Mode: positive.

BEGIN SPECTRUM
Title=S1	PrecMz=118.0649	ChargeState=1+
53.0389(11.0%) <C4H5+ loss of C4H3N>;
72.0807(3.1%);
79.0542(3.0%);
91.0541(100.0%) <C7H7+ loss of HCN>;
93.0698(3.1%);
95.0490(25.7%);
103.0541(3.5%);
104.0618(3.1%);
105.0445(5.7%);
115.0540(19.9%);
116.0572(3.6%);
118.0649(88.5%) <precursor>
END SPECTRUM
Ion formula C8H8N+; adduct and structure open. Estimated probability 1.00. tR 212 s.

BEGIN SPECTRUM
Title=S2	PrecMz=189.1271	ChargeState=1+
55.0545(8.4%) <C4H7+>;
67.0542(12.0%) <C5H7+>;
69.0698(14.3%) <C5H9+>;
71.0491(10.3%) <C4H7O+>;
79.0541(28.4%) <C6H7+>;
81.0698(11.1%) <C6H9+>;
91.0541(22.4%) <C7H7+ loss of C6H10O>;
93.0697(14.0%) <C7H9+ loss of C6H8O>;
95.0854(8.7%) <C7H11+ loss of C6H6O>;
105.0697(37.8%) <C8H9+ loss of C5H8O>;
107.0489(24.8%) <C7H7O+ loss of C6H10>;
107.0853(9.6%) <C8H11+ loss of C5H6O>;
109.0646(13.2%) <C7H9O+ loss of C6H8>;
117.0696(22.0%) <C9H9+ loss of C4H8O>;
119.0853(26.5%) <C9H11+ loss of C4H6O>;
128.0618(8.2%);
129.0696(36.5%) <C10H9+ loss of C3H8O>;
131.0853(22.7%) <C10H11+ loss of C3H6O>;
133.1009(12.8%) <C10H13+ loss of C3H4O>;
143.0853(48.1%) <C11H11+ loss of C2H6O>;
145.1009(42.0%) <C11H13+ loss of C2H4O>;
147.0801(11.9%) <C10H11O+ loss of C3H6>;
147.1165(10.7%) <C11H15+ loss of C2H2O>;
156.0931(13.9%) <C12H12+•>;
159.1165(15.6%) <C12H15+ loss of CH2O>;
161.1321(16.8%) <C12H17+ loss of CO>;
171.1164(42.1%) <C13H15+ loss of H2O>;
189.1270(100.0%) <precursor>
END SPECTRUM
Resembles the [M+H-2H2O]+ spectrum of Dihydrojasmonic Acid (CCCCCC1C(=O)CCC1CC(=O)O, m/z 177.1274); the precursor differs by +C. That gives C13H17O+. The link is tentative. tR 211 s.

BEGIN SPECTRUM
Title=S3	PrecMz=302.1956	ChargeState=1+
67.0542(24.8%) <C5H7+>;
71.0491(15.9%) <C4H7O+>;
79.0541(100.0%) <C6H7+>;
81.0698(42.0%) <C6H9+>;
83.0854(15.6%) <C6H11+>;
85.0283(15.2%) <C4H5O2+>;
91.0541(30.5%) <C7H7+>;
93.0697(57.2%) <C7H9+>;
95.0490(26.9%) <C6H7O+>;
95.0854(24.1%) <C7H11+>;
97.0646(17.9%) <C6H9O+>;
105.0698(54.9%) <C8H9+>;
107.0490(56.6%) <C7H7O+>;
107.0854(45.1%) <C8H11+>;
111.0803(43.1%) <C7H11O+>;
119.0854(65.6%) <C9H11+>;
131.0854(32.3%) <C10H11+>;
133.1010(18.8%) <C10H13+>;
139.0750(17.5%) <C8H11O2+>;
143.0853(23.8%) <C11H11+>;
145.1009(31.3%) <C11H13+>;
147.1166(30.8%) <C11H15+>;
161.1322(25.9%) <C12H17+>;
163.0724(30.4%);
171.1165(21.7%) <C13H15+>;
189.1271(66.2%) <C13H17O+>;
249.1483(15.8%) <C15H21O3+ loss of 2 H2O + NH3>;
261.1096(28.1%)
END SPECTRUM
C15H28NO5+; most likely C15H24O5 as [M+NH4]+. No structure assigned. Estimated probability 0.99. tR 212 s.

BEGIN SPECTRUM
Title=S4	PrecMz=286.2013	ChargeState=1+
67.0542(15.5%) <C5H7+>;
69.0334(10.3%) <C4H5O+>;
71.0491(11.1%) <C4H7O+>;
79.0542(13.5%) <C6H7+>;
81.0698(19.4%) <C6H9+>;
83.0490(9.9%) <C5H7O+>;
91.0540(12.8%) <C7H7+>;
93.0697(20.0%) <C7H9+>;
95.0853(17.6%) <C7H11+>;
97.0646(39.6%) <C6H9O+>;
101.0596(12.1%) <C5H9O2+>;
105.0697(41.7%) <C8H9+>;
107.0854(21.5%) <C8H11+>;
109.1010(35.2%) <C8H13+>;
113.0595(100.0%) <C6H9O2+>;
119.0852(15.7%) <C9H11+>;
121.1010(12.1%);
122.0962(13.2%);
130.0649(22.8%);
133.1009(27.3%) <C10H13+>;
139.0751(35.1%) <C8H11O2+>;
145.1010(11.5%) <C11H13+>;
147.1165(19.3%) <C11H15+>;
171.1167(10.7%) <C13H15+>;
189.1270(10.7%) <C13H17O+ loss of C2H11NO3>;
204.1015(19.8%);
223.1323(25.1%) <C13H19O3+ loss of C2H9NO>;
251.0905(17.4%)
END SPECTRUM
Ion formula C15H28NO4+; adduct and structure open. Estimated probability 0.96. tR 214 s.

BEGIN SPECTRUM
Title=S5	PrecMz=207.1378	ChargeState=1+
67.0542(29.6%) <C5H7+>;
69.0334(20.4%) <C4H5O+>;
69.0698(24.9%) <C5H9+>;
71.0491(82.7%) <C4H7O+>;
79.0541(61.4%) <C6H7+>;
81.0697(90.0%) <C6H9+>;
85.0646(21.9%) <C5H9O+>;
91.0541(36.8%) <C7H7+>;
93.0697(50.8%) <C7H9+>;
95.0853(42.0%) <C7H11+>;
97.0646(100.0%) <C6H9O+>;
105.0697(59.5%) <C8H9+>;
107.0490(30.2%) <C7H7O+>;
107.0853(71.5%) <C8H11+>;
109.0646(22.9%) <C7H9O+ loss of C6H10O>;
119.0853(60.6%) <C9H11+ loss of C4H8O2>;
121.0646(49.1%) <C8H9O+ loss of C5H10O>;
123.0802(35.0%) <C8H11O+ loss of C5H8O>;
133.1009(34.7%) <C10H13+ loss of C3H6O2>;
137.0595(28.2%) <C8H9O2+ loss of C5H10>;
143.0853(37.6%) <C11H11+ loss of C2H8O2>;
145.1009(39.4%) <C11H13+ loss of C2H6O2>;
147.0801(20.9%) <C10H11O+ loss of C3H8O>;
147.1165(34.9%) <C11H15+ loss of C2H4O2>;
161.1322(39.1%) <C12H17+ loss of CH2O2>;
171.1164(25.4%) <C13H15+ loss of 2 H2O>;
189.1271(76.0%) <C13H17O+ loss of H2O>;
207.1378(93.5%) <precursor>
END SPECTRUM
Ion formula C13H19O2+; adduct and structure open. Estimated probability 1.00. tR 213 s.

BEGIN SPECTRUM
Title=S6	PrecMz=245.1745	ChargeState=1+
55.0544(10.7%) <C4H7+>;
57.0337(12.5%) <C3H5O+>;
67.0542(8.7%) <C5H7+>;
69.0698(33.7%) <C5H9+>;
71.0491(52.9%) <C4H7O+>;
79.0541(11.5%) <C6H7+>;
81.0333(48.1%) <C5H5O+>;
81.0697(23.4%) <C6H9+>;
83.0490(9.0%) <C5H7O+>;
85.0282(21.7%) <C4H5O2+>;
85.0646(29.1%) <C5H9O+>;
87.0439(14.6%) <C4H7O2+>;
93.0697(21.2%) <C7H9+>;
95.0853(58.6%) <C7H11+>;
97.0646(41.2%) <C6H9O+>;
105.0697(17.9%) <C8H9+>;
107.0853(10.0%) <C8H11+>;
121.1009(10.2%);
123.0802(63.4%) <C8H11O+>;
139.1115(10.0%) <C9H15O+>;
141.0907(100.0%) <C8H13O2+>;
159.1014(22.4%) <C8H15O3+ loss of C5H10O>;
171.1013(10.3%) <C9H15O3+ loss of C4H10O>;
185.0957(8.3%);
203.1058(8.7%);
205.1311(30.1%);
209.1532(16.7%) <C13H21O2+ loss of 2 H2O>;
227.1636(11.7%) <C13H23O3+ loss of H2O>
END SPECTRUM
C13H25O4+; most likely C13H24O4 as [M+H]+. No structure assigned. Estimated probability 0.92. tR 212 s.

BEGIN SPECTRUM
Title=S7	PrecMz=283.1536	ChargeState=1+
67.0543(9.3%) <C5H7+>;
69.0334(9.0%) <C4H5O+>;
71.0491(14.4%) <C4H7O+>;
81.0697(11.8%) <C6H9+>;
91.0540(8.1%) <C7H7+>;
93.0697(14.8%) <C7H9+>;
95.0490(9.3%) <C6H7O+>;
95.0854(10.9%) <C7H11+>;
105.0697(16.5%) <C8H9+>;
107.0854(11.6%) <C8H11+>;
117.0696(9.4%) <C9H9+>;
119.0852(8.9%) <C9H11+>;
121.0645(29.4%) <C8H9O+>;
131.0854(9.5%) <C10H11+>;
145.1009(12.7%) <C11H13+>;
147.0802(12.5%) <C10H11O+>;
159.1163(8.9%) <C12H15+>;
162.1035(11.3%) <C11H14O+•>;
163.0499(19.7%);
163.1114(100.0%) <C11H15O+>;
187.1114(52.2%) <C13H15O+ loss of C2H8O4>;
205.1219(95.2%) <C13H17O2+ loss of C2H6O3>;
206.1254(8.9%);
213.0572(8.3%);
219.1128(36.9%);
220.1156(8.3%);
247.1322(9.5%) <C15H19O3+ loss of 2 H2O>;
265.1422(24.0%) <C15H21O4+ loss of H2O>
END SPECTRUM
Ion formula C15H23O5+; adduct and structure open. Estimated probability 0.99. tR 213 s.

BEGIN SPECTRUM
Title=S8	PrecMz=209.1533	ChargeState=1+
67.0543(14.8%) <C5H7+>;
69.0699(19.8%) <C5H9+>;
71.0491(100.0%) <C4H7O+>;
79.0541(30.8%) <C6H7+>;
81.0698(79.1%) <C6H9+>;
85.0647(13.7%) <C5H9O+>;
91.0541(11.0%) <C7H7+>;
93.0698(26.1%) <C7H9+>;
95.0854(19.2%) <C7H11+>;
97.0647(58.0%) <C6H9O+>;
105.0698(13.4%) <C8H9+>;
107.0854(71.2%) <C8H11+>;
109.0647(18.0%) <C7H9O+>;
109.1010(12.5%) <C8H13+>;
111.0803(14.0%) <C7H11O+ loss of C6H10O>;
121.0646(11.1%) <C8H9O+ loss of C5H12O>;
121.1010(24.9%);
123.0802(20.6%) <C8H11O+ loss of C5H10O>;
127.0751(23.0%) <C7H11O2+ loss of C6H10>;
131.0854(14.8%) <C10H11+ loss of C3H10O2>;
133.1010(11.2%) <C10H13+ loss of C3H8O2>;
135.0803(11.1%) <C9H11O+ loss of C4H10O>;
145.1010(10.4%) <C11H13+ loss of C2H8O2>;
147.1167(10.8%) <C11H15+ loss of C2H6O2>;
163.1478(9.5%) <C12H19+ loss of CH2O2>;
173.1322(14.6%) <C13H17+ loss of 2 H2O>;
191.1428(34.1%) <C13H19O+ loss of H2O>;
209.1533(48.3%) <precursor>
END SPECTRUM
Ion formula C13H21O2+; adduct and structure open. Estimated probability 1.00. tR 213 s.

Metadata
Source: Alternaria
MS platform: Q Exactive
Sample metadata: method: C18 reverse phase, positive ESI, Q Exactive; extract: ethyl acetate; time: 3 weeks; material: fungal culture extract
Project: Chemical and Genetic Fungal Diversity
Accession: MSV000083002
